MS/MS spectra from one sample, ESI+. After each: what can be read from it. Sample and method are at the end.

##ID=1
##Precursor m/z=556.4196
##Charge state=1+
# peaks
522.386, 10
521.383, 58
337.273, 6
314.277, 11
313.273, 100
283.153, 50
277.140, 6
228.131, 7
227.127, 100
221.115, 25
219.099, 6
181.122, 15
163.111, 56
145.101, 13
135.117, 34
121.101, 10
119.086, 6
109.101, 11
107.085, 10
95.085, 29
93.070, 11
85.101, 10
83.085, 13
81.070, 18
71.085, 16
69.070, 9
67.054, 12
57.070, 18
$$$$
C31H58NO7+; most likely C31H54O7 as [M+NH4]+. No structure assigned. Likely class: Glycerolipids. tR 9.0 min.
Assigned peaks: 57.070: C4H9+; 67.054: C5H7+; 69.070: C5H9+; 71.085: C5H11+; 81.070: C6H9+; 83.085: C6H11+; 85.101: C6H13+; 93.070: C7H9+; 95.085: C7H11+; 107.085: C8H11+; 109.101: C8H13+; 119.086: C9H11+; 121.101: C9H13+; 135.117: C10H15+; 145.101: C11H13+; 163.111: C11H15O+; 181.122: C11H17O2+; 227.127: C12H19O4+; 283.153: C15H23O5+; 313.273: C19H37O3+; 337.273: C21H37O3+; 521.383: C31H53O6+ (loss of H2O + NH3)

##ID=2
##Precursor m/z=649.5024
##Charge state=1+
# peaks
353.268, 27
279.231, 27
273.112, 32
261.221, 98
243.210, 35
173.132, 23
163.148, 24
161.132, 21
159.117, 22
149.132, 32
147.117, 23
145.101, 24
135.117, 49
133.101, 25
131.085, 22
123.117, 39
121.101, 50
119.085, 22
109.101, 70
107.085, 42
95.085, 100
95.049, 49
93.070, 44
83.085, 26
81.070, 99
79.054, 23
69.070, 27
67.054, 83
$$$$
Best ion formula, uncertain: C39H69O7+. tR 9.0 min.
Assigned peaks: 67.054: C5H7+; 69.070: C5H9+; 79.054: C6H7+; 81.070: C6H9+; 83.085: C6H11+; 93.070: C7H9+; 95.049: C6H7O+; 95.085: C7H11+; 107.085: C8H11+; 109.101: C8H13+; 119.085: C9H11+; 121.101: C9H13+; 123.117: C9H15+; 131.085: C10H11+; 133.101: C10H13+; 135.117: C10H15+; 145.101: C11H13+; 147.117: C11H15+; 149.132: C11H17+; 159.117: C12H15+; 161.132: C12H17+; 163.148: C12H19+; 173.132: C13H17+; 243.210: C18H27+; 261.221: C18H29O+; 273.112: C16H17O4+; 279.231: C18H31O2+; 353.268: C21H37O4+

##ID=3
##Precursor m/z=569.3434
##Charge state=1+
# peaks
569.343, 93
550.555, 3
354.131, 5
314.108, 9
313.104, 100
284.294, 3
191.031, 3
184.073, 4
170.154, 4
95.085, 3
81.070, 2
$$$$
C32H50NaO7+; most likely C32H50O7 as [M+Na]+. No structure assigned. tR 9.0 min.
Assigned peaks: 313.104: C16H18NaO5+; 569.343: precursor

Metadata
Organism listed for the study: Alternaria
Instrument: Q Exactive
Preparation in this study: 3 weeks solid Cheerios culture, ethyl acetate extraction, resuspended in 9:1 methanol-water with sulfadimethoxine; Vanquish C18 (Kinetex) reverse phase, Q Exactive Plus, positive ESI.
Material: fungal culture extract
Extract: ethyl acetate
Method: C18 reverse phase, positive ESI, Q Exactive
Time: 3 weeks
Title: Chemical and Genetic Fungal Diversity
MassIVE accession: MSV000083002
